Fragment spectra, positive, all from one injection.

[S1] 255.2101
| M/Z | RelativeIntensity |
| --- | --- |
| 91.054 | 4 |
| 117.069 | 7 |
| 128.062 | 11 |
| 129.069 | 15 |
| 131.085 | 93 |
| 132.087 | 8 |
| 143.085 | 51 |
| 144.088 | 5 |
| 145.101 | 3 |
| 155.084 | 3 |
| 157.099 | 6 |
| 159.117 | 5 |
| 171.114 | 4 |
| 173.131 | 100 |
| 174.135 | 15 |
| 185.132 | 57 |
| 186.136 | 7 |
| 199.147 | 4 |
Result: Composition C19H27+; not identified further. Estimated probability 0.99. RT 7.1 min.
Chance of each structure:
- 0.31 18-Norabieta-8,11,13-trien-4-ol, CC(C)c1ccc2c(c1)CCC1C(C)(O)CCCC21C as [M+H-H2O]+
- 0.06 CC1=CCCC2(C)c3ccc(C(C)C)cc3CCC12 as [M+H]+ (in silico)
- 0.04 CC1=CCC2(C)c3ccc(C(C)C)cc3CCC2C1 as [M+H]+
- 0.59 not listed
Fragment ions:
- m/z 117.069 C9H9+
- m/z 128.062 C10H8+•
- m/z 129.069 C10H9+
- m/z 131.085 C10H11+
- m/z 143.085 C11H11+
- m/z 173.131 C13H17+ (loss of C6H10)
- m/z 185.132 C14H17+ (loss of C5H10)

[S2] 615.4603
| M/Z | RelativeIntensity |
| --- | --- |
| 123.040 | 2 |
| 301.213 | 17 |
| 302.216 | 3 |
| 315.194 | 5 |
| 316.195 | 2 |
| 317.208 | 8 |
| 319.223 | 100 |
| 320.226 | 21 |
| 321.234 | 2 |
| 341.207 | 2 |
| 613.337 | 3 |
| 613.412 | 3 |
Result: Composition C36H64NaO6+; not identified further. Class: Fatty Acyls. Estimated probability 0.96. RT 6.6 min.
Fragment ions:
- m/z 301.213 C18H30NaO2+
- m/z 315.194 C20H27O3+
- m/z 317.208 C20H29O3+
- m/z 319.223 C18H32NaO3+

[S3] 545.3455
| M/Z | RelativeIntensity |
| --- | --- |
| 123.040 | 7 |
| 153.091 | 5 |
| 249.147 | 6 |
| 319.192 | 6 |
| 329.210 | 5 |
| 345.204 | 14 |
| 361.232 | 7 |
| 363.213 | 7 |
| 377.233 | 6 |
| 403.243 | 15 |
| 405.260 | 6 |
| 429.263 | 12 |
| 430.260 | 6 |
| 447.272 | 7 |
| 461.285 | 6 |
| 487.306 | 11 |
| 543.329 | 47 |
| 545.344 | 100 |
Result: Not annotated. RT 6.6 min.

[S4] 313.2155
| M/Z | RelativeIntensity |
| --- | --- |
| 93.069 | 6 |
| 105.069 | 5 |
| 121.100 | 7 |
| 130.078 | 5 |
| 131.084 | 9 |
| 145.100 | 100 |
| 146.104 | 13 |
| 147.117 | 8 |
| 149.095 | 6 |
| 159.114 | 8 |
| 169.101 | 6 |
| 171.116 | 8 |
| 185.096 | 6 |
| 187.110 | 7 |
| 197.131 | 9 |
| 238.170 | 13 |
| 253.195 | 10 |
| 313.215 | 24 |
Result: Composition C21H29O2+; not identified further. Estimated probability 0.99. RT 6.5 min.
Fragment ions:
- m/z 93.069 C7H9+
- m/z 105.069 C8H9+
- m/z 131.084 C10H11+
- m/z 147.117 C11H15+
- m/z 149.095 C10H13O+
- m/z 169.101 C13H13+
- m/z 171.116 C13H15+
- m/z 187.110 C13H15O+
- m/z 197.131 C15H17+
- m/z 238.170 C18H22+•
- m/z 313.215 C21H29O2+ (precursor)

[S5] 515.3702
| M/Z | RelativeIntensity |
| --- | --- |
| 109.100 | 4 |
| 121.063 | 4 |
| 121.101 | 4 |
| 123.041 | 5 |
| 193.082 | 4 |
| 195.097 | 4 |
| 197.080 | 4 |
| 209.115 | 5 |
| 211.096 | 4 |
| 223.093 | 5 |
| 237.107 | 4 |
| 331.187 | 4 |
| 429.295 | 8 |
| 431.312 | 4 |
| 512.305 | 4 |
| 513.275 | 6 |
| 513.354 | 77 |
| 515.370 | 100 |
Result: Not annotated. RT 6.6 min.

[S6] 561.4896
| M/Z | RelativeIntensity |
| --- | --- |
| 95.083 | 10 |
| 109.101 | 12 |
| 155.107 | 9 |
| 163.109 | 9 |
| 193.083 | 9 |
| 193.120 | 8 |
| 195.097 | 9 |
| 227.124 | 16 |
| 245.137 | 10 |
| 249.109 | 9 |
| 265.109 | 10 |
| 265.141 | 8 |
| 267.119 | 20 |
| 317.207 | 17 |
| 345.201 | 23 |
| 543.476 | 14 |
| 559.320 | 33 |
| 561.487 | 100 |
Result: Not annotated. RT 6.8 min.

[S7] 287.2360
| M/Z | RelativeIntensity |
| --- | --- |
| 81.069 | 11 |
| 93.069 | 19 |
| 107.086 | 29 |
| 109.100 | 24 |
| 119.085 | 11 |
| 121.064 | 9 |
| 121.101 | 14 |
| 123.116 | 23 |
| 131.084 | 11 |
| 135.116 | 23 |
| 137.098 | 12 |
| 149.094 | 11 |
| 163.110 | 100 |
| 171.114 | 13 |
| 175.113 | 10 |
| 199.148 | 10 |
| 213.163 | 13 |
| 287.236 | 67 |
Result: C20H31O+; most likely C20H30O as [M+H]+. No structure assigned. Class: Prenol lipids. Estimated probability 0.92. RT 7.8 min.
Fragment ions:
- m/z 81.069 C6H9+
- m/z 93.069 C7H9+
- m/z 109.100 C8H13+
- m/z 119.085 C9H11+
- m/z 121.064 C8H9O+
- m/z 123.116 C9H15+
- m/z 135.116 C10H15+
- m/z 149.094 C10H13O+
- m/z 163.110 C11H15O+
- m/z 199.148 C15H19+ (loss of C5H12O)
- m/z 213.163 C16H21+ (loss of C4H10O)
- m/z 287.236 C20H31O+ (precursor)

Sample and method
Sample origin: Mus musculus
Mass spectrometer: maXis
Preparation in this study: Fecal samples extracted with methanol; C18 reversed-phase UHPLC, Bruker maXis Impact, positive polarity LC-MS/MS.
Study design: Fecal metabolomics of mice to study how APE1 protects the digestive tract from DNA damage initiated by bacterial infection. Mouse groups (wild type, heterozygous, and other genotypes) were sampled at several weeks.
Material: feces
Extract: methanol
Method: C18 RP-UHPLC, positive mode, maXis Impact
Title: SEED Mouse Fecal
MassIVE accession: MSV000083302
